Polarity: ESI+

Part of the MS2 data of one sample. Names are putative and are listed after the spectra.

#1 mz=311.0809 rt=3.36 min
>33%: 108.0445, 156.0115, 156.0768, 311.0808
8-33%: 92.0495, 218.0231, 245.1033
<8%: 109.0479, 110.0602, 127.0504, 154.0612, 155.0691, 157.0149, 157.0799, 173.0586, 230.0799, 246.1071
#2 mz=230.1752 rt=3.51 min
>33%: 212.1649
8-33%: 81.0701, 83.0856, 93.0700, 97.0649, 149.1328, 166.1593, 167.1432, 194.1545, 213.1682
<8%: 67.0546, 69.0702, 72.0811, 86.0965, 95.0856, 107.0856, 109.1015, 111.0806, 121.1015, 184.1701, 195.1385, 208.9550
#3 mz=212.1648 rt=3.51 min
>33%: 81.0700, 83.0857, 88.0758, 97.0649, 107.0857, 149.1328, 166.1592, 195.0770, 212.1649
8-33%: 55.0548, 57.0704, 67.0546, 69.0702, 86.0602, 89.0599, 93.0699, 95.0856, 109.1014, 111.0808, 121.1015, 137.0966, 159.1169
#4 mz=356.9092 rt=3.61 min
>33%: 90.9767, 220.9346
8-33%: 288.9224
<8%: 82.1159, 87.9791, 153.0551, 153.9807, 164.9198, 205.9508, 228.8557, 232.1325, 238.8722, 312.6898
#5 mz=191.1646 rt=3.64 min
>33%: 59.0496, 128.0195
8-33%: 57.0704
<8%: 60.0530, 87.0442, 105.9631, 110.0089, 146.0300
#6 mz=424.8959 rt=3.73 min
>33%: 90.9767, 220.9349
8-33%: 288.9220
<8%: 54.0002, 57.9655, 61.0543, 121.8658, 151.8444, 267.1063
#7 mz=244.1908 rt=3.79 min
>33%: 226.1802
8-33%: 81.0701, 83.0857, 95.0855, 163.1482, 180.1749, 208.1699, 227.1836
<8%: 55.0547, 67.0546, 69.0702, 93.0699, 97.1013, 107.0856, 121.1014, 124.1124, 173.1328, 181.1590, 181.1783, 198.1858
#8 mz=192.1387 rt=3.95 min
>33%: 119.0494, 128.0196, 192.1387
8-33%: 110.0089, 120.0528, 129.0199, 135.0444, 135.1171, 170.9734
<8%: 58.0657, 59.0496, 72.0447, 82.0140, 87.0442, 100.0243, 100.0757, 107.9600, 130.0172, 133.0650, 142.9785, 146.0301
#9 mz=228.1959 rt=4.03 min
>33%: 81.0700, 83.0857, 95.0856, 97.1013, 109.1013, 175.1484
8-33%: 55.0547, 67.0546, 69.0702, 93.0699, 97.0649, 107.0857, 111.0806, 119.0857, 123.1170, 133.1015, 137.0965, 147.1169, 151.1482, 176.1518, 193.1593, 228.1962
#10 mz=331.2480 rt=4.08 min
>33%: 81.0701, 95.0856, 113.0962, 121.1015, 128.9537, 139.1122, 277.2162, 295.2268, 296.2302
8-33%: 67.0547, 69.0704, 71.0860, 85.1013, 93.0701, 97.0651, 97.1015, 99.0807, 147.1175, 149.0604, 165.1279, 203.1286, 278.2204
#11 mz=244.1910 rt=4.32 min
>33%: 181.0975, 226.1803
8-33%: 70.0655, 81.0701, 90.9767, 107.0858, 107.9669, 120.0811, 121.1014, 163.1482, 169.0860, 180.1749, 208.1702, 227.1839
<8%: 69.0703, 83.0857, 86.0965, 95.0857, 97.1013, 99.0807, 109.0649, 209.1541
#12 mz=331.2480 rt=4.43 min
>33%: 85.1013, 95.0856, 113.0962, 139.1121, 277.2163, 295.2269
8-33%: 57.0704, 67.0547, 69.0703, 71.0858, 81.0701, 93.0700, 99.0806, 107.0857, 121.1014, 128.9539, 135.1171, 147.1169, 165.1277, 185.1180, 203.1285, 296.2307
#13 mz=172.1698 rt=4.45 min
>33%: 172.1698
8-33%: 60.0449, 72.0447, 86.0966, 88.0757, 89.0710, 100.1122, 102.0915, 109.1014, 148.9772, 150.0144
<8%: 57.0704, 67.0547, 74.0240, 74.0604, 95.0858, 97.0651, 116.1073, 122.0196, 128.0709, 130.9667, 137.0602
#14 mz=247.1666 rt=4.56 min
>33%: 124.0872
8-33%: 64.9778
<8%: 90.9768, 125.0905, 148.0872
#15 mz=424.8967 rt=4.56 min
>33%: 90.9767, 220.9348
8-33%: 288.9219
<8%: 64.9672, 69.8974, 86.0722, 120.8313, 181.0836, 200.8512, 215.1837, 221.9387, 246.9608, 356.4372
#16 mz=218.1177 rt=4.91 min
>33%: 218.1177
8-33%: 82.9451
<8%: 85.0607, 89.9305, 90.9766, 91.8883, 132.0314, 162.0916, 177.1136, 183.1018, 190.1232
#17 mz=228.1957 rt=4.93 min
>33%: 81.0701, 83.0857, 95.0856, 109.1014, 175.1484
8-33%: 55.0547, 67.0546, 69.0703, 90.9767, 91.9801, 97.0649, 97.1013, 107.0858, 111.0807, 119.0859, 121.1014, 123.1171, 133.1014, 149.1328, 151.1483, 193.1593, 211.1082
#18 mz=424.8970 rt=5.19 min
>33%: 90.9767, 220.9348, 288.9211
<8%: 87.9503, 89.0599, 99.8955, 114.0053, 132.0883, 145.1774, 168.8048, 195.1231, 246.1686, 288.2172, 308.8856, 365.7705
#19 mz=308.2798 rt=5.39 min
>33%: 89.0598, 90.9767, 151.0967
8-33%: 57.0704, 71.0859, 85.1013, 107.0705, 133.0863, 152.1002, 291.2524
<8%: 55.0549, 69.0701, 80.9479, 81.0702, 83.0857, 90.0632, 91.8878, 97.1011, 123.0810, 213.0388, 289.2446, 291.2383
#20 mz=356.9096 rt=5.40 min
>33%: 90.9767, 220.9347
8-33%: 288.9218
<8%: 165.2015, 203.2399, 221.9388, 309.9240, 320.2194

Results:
1 (311.0809): [M+H]+ of Sulfadimethoxine (C12H14N4O4S); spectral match. c1cc(N)ccc1S(=O)(=O)Nc1cc(OC)nc(OC)n1 Ambiguous: Sulfadoxine (COc1ncnc(NS(=O)(=O)c2ccc(N)cc2)c1OC) fits too. Belongs to Benzenoids > Benzene and substituted derivatives.
Annotated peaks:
- 92.0495 = C6H6N+
- 108.0445 = C6H6NO+
- 110.0602 = C6H8NO+
- 127.0504 = C5H7N2O2+
- 154.0612 = C6H8N3O2+
- 156.0115 = C6H6NO2S+
- 156.0768 = C6H10N3O2+
- 218.0231 = C6H8N3O4S+
- 245.1033 = C12H13N4O2+
- 311.0808 = C12H15N4O4S+ (precursor)
2 (230.1752): C12H24NO3+; most likely C12H23NO3 as [M+H]+. No structure assigned. Class: Fatty Acyls.
Candidates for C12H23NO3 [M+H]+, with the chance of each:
- 12-amino-12-oxododecanoic acid, NC(=O)CCCCCCCCCCC(=O)O (in silico) 0.21
- none of these 0.79
Annotated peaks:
- 67.0546 = C5H7+
- 69.0702 = C5H9+
- 72.0811 = C4H10N+
- 81.0701 = C6H9+
- 83.0856 = C6H11+
- 86.0965 = C5H12N+
- 93.0700 = C7H9+
- 95.0856 = C7H11+
- 97.0649 = C6H9O+
- 107.0856 = C8H11+
- 109.1015 = C8H13+
- 111.0806 = C7H11O+
- 121.1015 = C9H13+
- 149.1328 = C11H17+
- 166.1593 = C11H20N+
- 167.1432 = C11H19O+
- 184.1701 = C11H22NO+
- 194.1545 = C12H20NO+
- 195.1385 = C12H19O2+
- 212.1649 = C12H22NO2+
3 (212.1648): Composition C12H22NO2+; not identified further.
Annotated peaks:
- 55.0548 = C4H7+
- 57.0704 = C4H9+
- 67.0546 = C5H7+
- 69.0702 = C5H9+
- 81.0700 = C6H9+
- 83.0857 = C6H11+
- 86.0602 = C4H8NO+
- 88.0758 = C4H10NO+
- 93.0699 = C7H9+
- 95.0856 = C7H11+
- 97.0649 = C6H9O+
- 107.0857 = C8H11+
- 109.1014 = C8H13+
- 111.0808 = C7H11O+
- 121.1015 = C9H13+
- 137.0966 = C9H13O+
- 149.1328 = C11H17+
- 159.1169 = C12H15+
- 166.1592 = C11H20N+
- 212.1649 = C12H22NO2+ (precursor)
4 (356.9092): No annotation.
5 (191.1646): C10H23O3+; most likely C10H22O3 as [M+H]+. No structure assigned. Class: Organooxygen compounds.
Candidates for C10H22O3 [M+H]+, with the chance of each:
- 1-(1-butoxypropan-2-yloxy)propan-2-ol, CCCCOCC(C)OCC(C)O 0.27
- 2-(2-butoxypropoxy)propan-1-ol, CCCCOC(C)COC(C)CO 0.05
- 3-(3-butoxypropoxy)propan-1-ol, CCCCOCCCOCCCO (in silico) 0.03
- 1-(2-butoxypropoxy)propan-2-ol, CCCCOC(C)COCC(C)O 0.03
- none of these 0.62
Annotated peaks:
- 57.0704 = C4H9+
- 59.0496 = C3H7O+
6 (424.8959): No annotation.
7 (244.1908): C13H26NO3+; most likely C13H25NO3 as [M+H]+. No structure assigned. Class: Fatty Acyls.
Candidates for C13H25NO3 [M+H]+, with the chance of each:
- 13-amino-13-oxotridecanoic acid, NC(=O)CCCCCCCCCCCC(=O)O (in silico) 0.21
- none of these 0.79
Annotated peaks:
- 81.0701 = C6H9+
- 83.0857 = C6H11+
- 95.0855 = C7H11+
- 97.1013 = C7H13+
- 107.0856 = C8H11+
- 121.1014 = C9H13+
- 163.1482 = C12H19+
- 173.1328 = C13H17+
- 180.1749 = C12H22N+
- 181.1590 = C12H21O+
- 198.1858 = C12H24NO+
- 208.1699 = C13H22NO+
- 226.1802 = C13H24NO2+
8 (192.1387): Composition C12H18NO+; not identified further. Class: Benzene and substituted derivatives.
Annotated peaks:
- 58.0657 = C3H8N+
- 59.0496 = C3H7O+
- 119.0494 = C8H7O+
- 133.0650 = C9H9O+
- 135.1171 = C10H15+
- 192.1387 = C12H18NO+ (precursor)
9 (228.1959): Composition C13H26NO2+; not identified further. Class: Fatty Acyls.
Annotated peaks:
- 55.0547 = C4H7+
- 67.0546 = C5H7+
- 69.0702 = C5H9+
- 81.0700 = C6H9+
- 83.0857 = C6H11+
- 93.0699 = C7H9+
- 95.0856 = C7H11+
- 97.0649 = C6H9O+
- 97.1013 = C7H13+
- 107.0857 = C8H11+
- 109.1013 = C8H13+
- 111.0806 = C7H11O+
- 119.0857 = C9H11+
- 123.1170 = C9H15+
- 133.1015 = C10H13+
- 147.1169 = C11H15+
- 151.1482 = C11H19+
- 175.1484 = C13H19+
- 193.1593 = C13H21O+
- 228.1962 = C13H26NO2+ (precursor)
10 (331.2480): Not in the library, but it fragments like FA 18:1;O2 offset by +15.9949 = +O. (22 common, 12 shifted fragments) That gives C18H34O5 ([M+H]+). Suggests an extra oxygen (hydroxylated or oxidized form). The formula is firmer than the structure.
Annotated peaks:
- 67.0547 = C5H7+
- 69.0704 = C5H9+
- 71.0860 = C5H11+
- 81.0701 = C6H9+
- 85.1013 = C6H13+
- 93.0701 = C7H9+
- 95.0856 = C7H11+
- 97.0651 = C6H9O+
- 97.1015 = C7H13+
- 99.0807 = C6H11O+
- 113.0962 = C7H13O+
- 121.1015 = C9H13+
- 139.1122 = C9H15O+
- 147.1175 = C11H15+
- 149.0604 = C9H9O2+
- 165.1279 = C11H17O+
- 203.1286 = C10H19O4+
- 277.2162 = C18H29O2+
- 295.2268 = C18H31O3+
11 (244.1910): C13H26NO3+; most likely C13H25NO3 as [M+H]+. No structure assigned. Class: Fatty Acyls.
Candidates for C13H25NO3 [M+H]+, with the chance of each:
- 13-amino-13-oxotridecanoic acid, NC(=O)CCCCCCCCCCCC(=O)O (in silico) 0.13
- N-Undecanoylglycine, CCCCCCCCCCC(=O)NCC(=O)O 0.05
- none of these 0.82
Annotated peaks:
- 69.0703 = C5H9+
- 70.0655 = C4H8N+
- 81.0701 = C6H9+
- 83.0857 = C6H11+
- 86.0965 = C5H12N+
- 95.0857 = C7H11+
- 97.1013 = C7H13+
- 99.0807 = C6H11O+
- 107.0858 = C8H11+
- 109.0649 = C7H9O+
- 120.0811 = C8H10N+
- 121.1014 = C9H13+
- 163.1482 = C12H19+
- 180.1749 = C12H22N+
- 208.1702 = C13H22NO+
- 209.1541 = C13H21O2+
- 226.1803 = C13H24NO2+
12 (331.2480): Level 3: related to FA 18:1;O2, with +O (+15.9949 Da). 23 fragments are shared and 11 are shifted. That gives C18H34O5 ([M+H]+). Most simply an extra oxygen (hydroxylated or oxidized form), position undetermined. The formula is firmer than the structure.
Annotated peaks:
- 57.0704 = C4H9+
- 67.0547 = C5H7+
- 69.0703 = C5H9+
- 71.0858 = C5H11+
- 81.0701 = C6H9+
- 85.1013 = C6H13+
- 93.0700 = C7H9+
- 95.0856 = C7H11+
- 99.0806 = C6H11O+
- 107.0857 = C8H11+
- 113.0962 = C7H13O+
- 121.1014 = C9H13+
- 135.1171 = C10H15+
- 139.1121 = C9H15O+
- 147.1169 = C11H15+
- 165.1277 = C11H17O+
- 203.1285 = C10H19O4+
- 277.2163 = C18H29O2+
- 295.2269 = C18H31O3+
13 (172.1698): C10H22NO+; most likely C10H21NO as [M+H]+. No structure assigned.
Annotated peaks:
- 57.0704 = C4H9+
- 60.0449 = C2H6NO+
- 67.0547 = C5H7+
- 72.0447 = C3H6NO+
- 74.0604 = C3H8NO+
- 86.0966 = C5H12N+
- 88.0757 = C4H10NO+
- 95.0858 = C7H11+
- 100.1122 = C6H14N+
- 102.0915 = C5H12NO+
- 109.1014 = C8H13+
- 116.1073 = C6H14NO+
- 172.1698 = C10H22NO+ (precursor)
14 (247.1666): Composition C12H19N6+; not identified further.
Annotated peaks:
- 124.0872 = C6H10N3+
- 148.0872 = C8H10N3+
15 (424.8967): No confident match or formula.
16 (218.1177): No annotation.
17 (228.1957): Composition C13H26NO2+; not identified further.
Annotated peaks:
- 55.0547 = C4H7+
- 67.0546 = C5H7+
- 69.0703 = C5H9+
- 81.0701 = C6H9+
- 83.0857 = C6H11+
- 95.0856 = C7H11+
- 97.0649 = C6H9O+
- 97.1013 = C7H13+
- 107.0858 = C8H11+
- 109.1014 = C8H13+
- 111.0807 = C7H11O+
- 119.0859 = C9H11+
- 121.1014 = C9H13+
- 123.1171 = C9H15+
- 133.1014 = C10H13+
- 149.1328 = C11H17+
- 151.1483 = C11H19+
- 175.1484 = C13H19+
- 193.1593 = C13H21O+
18 (424.8970): Unassigned.
19 (308.2798): C16H38NO4+; most likely C16H34O4 as [M+NH4]+. No structure assigned. Class: Organooxygen compounds.
Candidates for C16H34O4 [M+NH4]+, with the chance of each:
- 2-[2-(2-decoxyethoxy)ethoxy]ethanol, CCCCCCCCCCOCCOCCOCCO 0.49
- 2-[2-[2-(8-methylnonoxy)ethoxy]ethoxy]ethanol, CC(C)CCCCCCCOCCOCCOCCO 0.14
- 2-[2-[2-(3-methylnonoxy)ethoxy]ethoxy]ethanol, CCCCCCC(C)CCOCCOCCOCCO 0.06
- 2-[2-[2-(7-methylnonoxy)ethoxy]ethoxy]ethanol, CCC(C)CCCCCCOCCOCCOCCO 0.04
- none of these 0.27
Annotated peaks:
- 57.0704 = C4H9+
- 69.0701 = C5H9+
- 71.0859 = C5H11+
- 83.0857 = C6H11+
- 85.1013 = C6H13+
- 97.1011 = C7H13+
- 107.0705 = C4H11O3+
- 151.0967 = C6H15O4+
20 (356.9096): No annotation.
